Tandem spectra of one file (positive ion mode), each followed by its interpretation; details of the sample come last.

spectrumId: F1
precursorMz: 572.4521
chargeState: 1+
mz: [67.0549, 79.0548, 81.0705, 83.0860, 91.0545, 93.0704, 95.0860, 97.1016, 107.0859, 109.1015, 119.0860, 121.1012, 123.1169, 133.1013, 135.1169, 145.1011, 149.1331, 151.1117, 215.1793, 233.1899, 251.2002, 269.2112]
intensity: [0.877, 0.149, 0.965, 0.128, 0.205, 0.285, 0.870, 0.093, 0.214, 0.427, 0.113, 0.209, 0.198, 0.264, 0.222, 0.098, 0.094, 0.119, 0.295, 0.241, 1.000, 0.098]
annotation: ["C5H7+", "C6H7+", "C6H9+", "C6H11+", "C7H7+", "C7H9+", "C7H11+", "C7H13+", "C8H11+", "C8H13+", "C9H11+", "C9H13+", "C9H15+", "C10H13+", "C10H15+", "C11H13+", "C11H17+", "C10H15O+", "C16H23+", "C16H25O+", "C16H27O2+", "C16H29O3+"]
Likely formula C32H58O7 ([M+NH4]+, ion C32H62NO7+). Estimated probability 0.94. Collision energy 27.5.

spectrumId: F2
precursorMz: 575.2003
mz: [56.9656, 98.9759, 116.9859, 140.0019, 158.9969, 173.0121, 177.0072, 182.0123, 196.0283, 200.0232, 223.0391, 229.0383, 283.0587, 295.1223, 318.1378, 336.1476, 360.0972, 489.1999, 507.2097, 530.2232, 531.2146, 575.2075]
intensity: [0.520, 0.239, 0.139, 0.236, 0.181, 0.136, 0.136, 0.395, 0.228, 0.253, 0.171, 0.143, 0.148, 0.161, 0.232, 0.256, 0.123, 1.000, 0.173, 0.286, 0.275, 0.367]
No confident match or formula. Collision energy 27.5.

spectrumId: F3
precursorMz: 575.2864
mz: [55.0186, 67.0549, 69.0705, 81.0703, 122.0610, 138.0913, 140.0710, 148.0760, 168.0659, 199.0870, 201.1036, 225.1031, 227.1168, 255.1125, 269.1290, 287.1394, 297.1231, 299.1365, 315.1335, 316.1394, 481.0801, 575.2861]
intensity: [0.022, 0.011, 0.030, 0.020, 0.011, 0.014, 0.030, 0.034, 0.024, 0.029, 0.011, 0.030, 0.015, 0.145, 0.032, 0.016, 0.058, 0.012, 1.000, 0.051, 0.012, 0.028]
Unassigned. Collision energy 27.5.

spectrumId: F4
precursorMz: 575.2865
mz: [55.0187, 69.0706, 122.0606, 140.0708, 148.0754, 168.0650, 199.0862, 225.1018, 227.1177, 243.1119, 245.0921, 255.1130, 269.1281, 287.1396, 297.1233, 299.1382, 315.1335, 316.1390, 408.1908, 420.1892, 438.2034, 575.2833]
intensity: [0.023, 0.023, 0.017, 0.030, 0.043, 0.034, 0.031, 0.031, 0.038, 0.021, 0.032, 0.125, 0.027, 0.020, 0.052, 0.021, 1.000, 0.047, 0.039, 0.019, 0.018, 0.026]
Not annotated. Collision energy 27.5.

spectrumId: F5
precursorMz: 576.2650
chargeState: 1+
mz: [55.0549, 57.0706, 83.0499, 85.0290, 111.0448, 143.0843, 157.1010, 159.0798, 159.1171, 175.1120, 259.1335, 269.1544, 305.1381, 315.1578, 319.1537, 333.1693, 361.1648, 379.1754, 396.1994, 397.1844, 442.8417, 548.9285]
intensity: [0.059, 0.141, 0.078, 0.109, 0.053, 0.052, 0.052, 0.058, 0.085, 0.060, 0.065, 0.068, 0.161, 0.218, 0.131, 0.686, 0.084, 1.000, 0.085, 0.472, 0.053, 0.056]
annotation: ["C4H7+", "C4H9+", "C5H7O+", "C4H5O2+", "C6H7O2+", null, "C12H13+", "C11H11O+", "C12H15+", "C12H15O+", "C16H19O3+", "C18H21O2+", "C17H21O5+", null, "C18H23O5+", "C19H25O5+", null, "C20H27O7+", null, null, null, null]
Likely formula C26H38O13 ([M+NH4]+, ion C26H42NO13+). Estimated probability 0.97. Collision energy 27.5.

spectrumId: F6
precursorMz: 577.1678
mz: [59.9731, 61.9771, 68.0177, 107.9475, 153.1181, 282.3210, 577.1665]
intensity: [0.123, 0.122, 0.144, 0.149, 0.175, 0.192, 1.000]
Unknown. Collision energy 27.5.

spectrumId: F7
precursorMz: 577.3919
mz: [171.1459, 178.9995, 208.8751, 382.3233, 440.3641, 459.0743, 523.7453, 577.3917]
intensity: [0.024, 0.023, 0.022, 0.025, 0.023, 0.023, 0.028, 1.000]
Unassigned. Collision energy 27.5.

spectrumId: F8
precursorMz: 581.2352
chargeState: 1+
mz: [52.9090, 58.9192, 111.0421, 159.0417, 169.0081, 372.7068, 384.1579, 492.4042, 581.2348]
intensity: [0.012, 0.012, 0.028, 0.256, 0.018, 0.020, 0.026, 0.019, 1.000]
annotation: [null, null, "C4H8NaO2+", "C8H8NaO2+", null, null, "C22H24O6+•", null, "C30H38NaO10+ precursor"]
Likely formula C30H38O10 ([M+Na]+, ion C30H38NaO10+). Likely class: Dibenzylbutane lignans. Estimated probability 0.90. Collision energy 27.5.
Possible structures for C30H38O10 [M+Na]+ (probability): COc1cc(CC(CO)C(CO)Cc2ccc(OC(CO)C(O)c3ccc(O)c(OC)c3)c(OC)c2)ccc1O (51%); other (49%)

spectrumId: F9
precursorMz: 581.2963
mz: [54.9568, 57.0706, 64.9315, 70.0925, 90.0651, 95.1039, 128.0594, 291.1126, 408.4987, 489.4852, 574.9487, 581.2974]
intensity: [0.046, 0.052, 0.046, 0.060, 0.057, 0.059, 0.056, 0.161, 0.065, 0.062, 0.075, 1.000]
No annotation. Collision energy 27.5.

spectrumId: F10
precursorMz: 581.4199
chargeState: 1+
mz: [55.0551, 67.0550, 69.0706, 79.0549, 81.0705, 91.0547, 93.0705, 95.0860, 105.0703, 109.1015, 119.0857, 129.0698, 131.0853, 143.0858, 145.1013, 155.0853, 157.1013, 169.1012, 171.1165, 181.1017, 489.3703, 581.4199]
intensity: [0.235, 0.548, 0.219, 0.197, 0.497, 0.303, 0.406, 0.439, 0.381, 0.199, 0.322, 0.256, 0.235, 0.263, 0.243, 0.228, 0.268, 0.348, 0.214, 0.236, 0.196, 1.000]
annotation: ["C4H7+", "C5H7+", "C5H9+", "C6H7+", "C6H9+", "C7H7+", "C7H9+", "C7H11+", "C8H9+", "C8H13+", "C9H11+", "C10H9+", "C10H11+", "C11H11+", "C11H13+", "C12H11+", "C12H13+", "C13H13+", "C13H15+", "C14H13+", null, "C37H57O5+ precursor"]
Ion formula C37H57O5+; adduct and structure open. Estimated probability 0.99. Collision energy 27.5.

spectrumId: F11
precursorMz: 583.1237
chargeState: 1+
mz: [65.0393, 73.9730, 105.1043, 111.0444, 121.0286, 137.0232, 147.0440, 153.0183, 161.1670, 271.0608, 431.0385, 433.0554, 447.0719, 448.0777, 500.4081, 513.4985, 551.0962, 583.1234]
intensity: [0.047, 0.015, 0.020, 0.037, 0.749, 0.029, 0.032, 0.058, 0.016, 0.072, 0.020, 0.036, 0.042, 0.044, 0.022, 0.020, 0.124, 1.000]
annotation: ["C5H5+", null, null, "C6H7O2+", "C7H5O2+", null, null, "C7H5O4+", null, null, null, "C23H13O9+", "C24H15O9+", null, null, null, "C31H19O10+", "C32H23O11+ precursor"]
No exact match. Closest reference: Bilobetin, COc1ccc(-c2cc(=O)c3c(O)cc(O)cc3o2)cc1-c1c(O)cc(O)c2c(=O)cc(-c3ccc(O)cc3)oc12 ([M+H]+ 553.1129), shifted by +30.0106 (+CH2O). Ion C32H23O11+, neutral C32H22O11. The formula is firmer than the structure. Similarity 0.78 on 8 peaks. Collision energy 27.5.

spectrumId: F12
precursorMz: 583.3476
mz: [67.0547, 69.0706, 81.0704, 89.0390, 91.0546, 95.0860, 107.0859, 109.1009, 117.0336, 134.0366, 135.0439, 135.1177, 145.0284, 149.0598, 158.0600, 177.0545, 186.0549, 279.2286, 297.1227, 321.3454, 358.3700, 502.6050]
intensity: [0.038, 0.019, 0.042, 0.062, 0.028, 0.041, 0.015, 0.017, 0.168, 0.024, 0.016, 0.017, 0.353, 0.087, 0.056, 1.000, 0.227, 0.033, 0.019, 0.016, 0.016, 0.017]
Not annotated. Collision energy 27.5.

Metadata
Source given for the study: Ginkgo biloba
MS platform: Q Exactive
Title: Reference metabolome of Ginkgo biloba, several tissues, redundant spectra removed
